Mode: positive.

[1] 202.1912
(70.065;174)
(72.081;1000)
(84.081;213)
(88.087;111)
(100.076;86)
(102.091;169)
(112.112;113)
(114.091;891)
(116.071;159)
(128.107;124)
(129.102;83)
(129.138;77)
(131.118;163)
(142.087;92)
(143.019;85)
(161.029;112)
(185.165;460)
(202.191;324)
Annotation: Fragment formulas: 185.165 C10H21N2O+, 114.091 C6H12NO+, 72.081 C4H10N+. Level 3: related to the [M+H]+ ion of N1-Acetylspermidine, CC(=O)NCCCNCCCCN, with +CH2 (+14.0157 Da). Ion C10H24N3O+, neutral C10H23N3O. Reads as one more CH2 (methylated form or homolog). Treat the relationship as a lead only. RT 20 s.

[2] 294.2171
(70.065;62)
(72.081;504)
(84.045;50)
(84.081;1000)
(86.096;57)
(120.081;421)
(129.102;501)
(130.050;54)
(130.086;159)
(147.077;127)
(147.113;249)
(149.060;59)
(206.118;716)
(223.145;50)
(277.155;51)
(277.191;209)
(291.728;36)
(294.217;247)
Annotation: Fragment formulas: 206.118 C12H16NO2+, 129.102 C6H13N2O+, 84.081 C5H10N+, 72.081 C4H10N+. The ion is C16H28N3O2+. (p = 0.99). RT 25 s.

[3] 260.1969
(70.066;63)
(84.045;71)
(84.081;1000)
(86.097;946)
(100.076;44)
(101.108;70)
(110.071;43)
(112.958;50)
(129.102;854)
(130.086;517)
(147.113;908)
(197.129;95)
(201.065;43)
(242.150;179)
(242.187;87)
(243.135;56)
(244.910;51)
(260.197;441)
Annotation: Likely formula C12H25N3O3 ([M+H]+, ion C12H26N3O3+). (p = 0.98). RT 31 s.
Ranked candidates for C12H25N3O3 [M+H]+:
leucyllysine, CC(C)CC(N)C(=O)NC(CCCCN)C(=O)O: 0.13
isoleucyl-lysine, CCC(C)C(N)C(=O)NC(CCCCN)C(=O)O: 0.04
other: 0.83

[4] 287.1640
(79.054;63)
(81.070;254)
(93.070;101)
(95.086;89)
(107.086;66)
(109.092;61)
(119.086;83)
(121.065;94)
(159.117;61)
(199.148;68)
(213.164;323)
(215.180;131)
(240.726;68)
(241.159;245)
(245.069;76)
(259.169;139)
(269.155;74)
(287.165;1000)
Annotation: Main product ions: 213.164 C16H21+, 81.070 C6H9+. The ion is C18H23O3+. (p = 0.99). RT 196 s.

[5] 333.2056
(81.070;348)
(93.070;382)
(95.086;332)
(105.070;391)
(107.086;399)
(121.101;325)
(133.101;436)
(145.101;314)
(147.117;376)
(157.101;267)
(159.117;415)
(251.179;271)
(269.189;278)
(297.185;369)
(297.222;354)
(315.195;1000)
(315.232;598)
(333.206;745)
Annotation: Main product ions: 315.195 C20H27O3+, 159.117 C12H15+, 133.101 C10H13+. The ion is C20H29O4+. (p = 1.00). RT 237 s.

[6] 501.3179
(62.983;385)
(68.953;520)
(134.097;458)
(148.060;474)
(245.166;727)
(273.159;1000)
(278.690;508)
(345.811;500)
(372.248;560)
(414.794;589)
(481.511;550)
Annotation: No annotation. RT 240 s.

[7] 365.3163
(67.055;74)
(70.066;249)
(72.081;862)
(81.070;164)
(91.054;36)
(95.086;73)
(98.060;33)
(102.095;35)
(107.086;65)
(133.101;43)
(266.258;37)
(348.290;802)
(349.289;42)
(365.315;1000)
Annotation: Fragment formulas: 348.290 C22H38NO2+, 72.081 C4H10N+, 70.066 C4H8N+. The ion is C22H41N2O2+. (p = 0.99). RT 280 s.

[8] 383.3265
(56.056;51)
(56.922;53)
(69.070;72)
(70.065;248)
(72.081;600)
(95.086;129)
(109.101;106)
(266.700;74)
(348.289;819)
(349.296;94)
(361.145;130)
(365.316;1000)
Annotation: Peaks explained: 365.316 C22H41N2O2+, 348.289 C22H38NO2+, 72.081 C4H10N+, 70.065 C4H8N+. Likely formula C22H42N2O3 ([M+H]+, ion C22H43N2O3+). (p = 0.94). RT 280 s.

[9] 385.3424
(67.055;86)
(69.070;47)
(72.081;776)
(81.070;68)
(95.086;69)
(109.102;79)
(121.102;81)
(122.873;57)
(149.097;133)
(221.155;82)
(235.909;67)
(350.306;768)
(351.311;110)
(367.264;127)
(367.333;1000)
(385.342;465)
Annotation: Likely formula C22H44N2O3 ([M+H]+, ion C22H45N2O3+). (p = 0.95). RT 298 s.

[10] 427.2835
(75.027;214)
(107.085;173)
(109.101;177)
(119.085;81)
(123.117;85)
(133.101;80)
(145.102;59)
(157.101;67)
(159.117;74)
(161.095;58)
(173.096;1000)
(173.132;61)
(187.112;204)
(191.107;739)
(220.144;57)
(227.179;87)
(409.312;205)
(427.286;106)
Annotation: Main product ions: 191.107 C12H15O2+, 187.112 C13H15O+, 173.096 C12H13O+. The ion is C27H39O4+. (p = 1.00). RT 306 s.

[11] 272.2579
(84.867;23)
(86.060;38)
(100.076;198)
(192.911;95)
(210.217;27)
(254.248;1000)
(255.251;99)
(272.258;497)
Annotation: Assigned ions: 254.248 C16H32NO+, 100.076 C5H10NO+. Likely formula C16H33NO2 ([M+H]+, ion C16H34NO2+). (p = 0.81). RT 313 s.
Ranked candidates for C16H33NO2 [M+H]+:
CCCCCCCCCCCCN1CCOC(O)C1 (in silico): 0.11
other: 0.89

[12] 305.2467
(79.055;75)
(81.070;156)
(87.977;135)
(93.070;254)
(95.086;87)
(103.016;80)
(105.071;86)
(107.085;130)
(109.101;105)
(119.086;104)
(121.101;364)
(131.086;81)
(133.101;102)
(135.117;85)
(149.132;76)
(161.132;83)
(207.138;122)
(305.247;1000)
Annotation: Peaks explained: 121.101 C9H13+, 107.085 C8H11+, 93.070 C7H9+, 81.070 C6H9+. The ion is C20H33O2+. (p = 1.00). RT 467 s.

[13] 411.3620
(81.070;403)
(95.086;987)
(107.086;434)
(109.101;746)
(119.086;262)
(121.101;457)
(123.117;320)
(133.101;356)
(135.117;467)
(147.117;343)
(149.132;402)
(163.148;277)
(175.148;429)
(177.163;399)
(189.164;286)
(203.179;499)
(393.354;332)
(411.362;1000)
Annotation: Peaks explained: 203.179 C15H23+, 135.117 C10H15+, 121.101 C9H13+, 109.101 C8H13+, 107.086 C8H11+, 95.086 C7H11+. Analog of Soyaspongenol C (CC1(C)C=CC2(C)CCC3(C)C(=CCC4C5(C)CCC(O)C(C)(CO)C5CCC43C)C2C1); mass difference -30.0106, -CH2O. Likely C29H46O, observed as [M+H]+. The formula is firmer than the structure. RT 474 s.

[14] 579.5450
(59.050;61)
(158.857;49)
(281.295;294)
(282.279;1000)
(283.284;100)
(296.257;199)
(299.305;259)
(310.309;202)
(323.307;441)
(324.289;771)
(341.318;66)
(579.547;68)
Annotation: Assigned ions: 324.289 C20H38NO2+, 323.307 C20H39N2O+, 282.279 C18H36NO+, 281.295 C18H37N2+. Likely formula C36H70N2O3 ([M+H]+, ion C36H71N2O3+). (p = 0.96). RT 582 s.
Ranked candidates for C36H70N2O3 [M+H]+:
CCCCCCCCCCCCCCCC(=O)NCCN(C(C)=O)C(=O)CCCCCCCCCCCCCCC (in silico): 0.22
other: 0.78

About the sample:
Sample origin: Rattus
Instrument: Q Exactive
Preparation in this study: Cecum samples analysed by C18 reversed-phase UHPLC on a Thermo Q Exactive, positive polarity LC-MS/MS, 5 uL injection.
Material: cecum
Method: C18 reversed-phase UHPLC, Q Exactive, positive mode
Dataset: SEED - Rat Cecum
Tags: SEED, CMI, rat, cecum
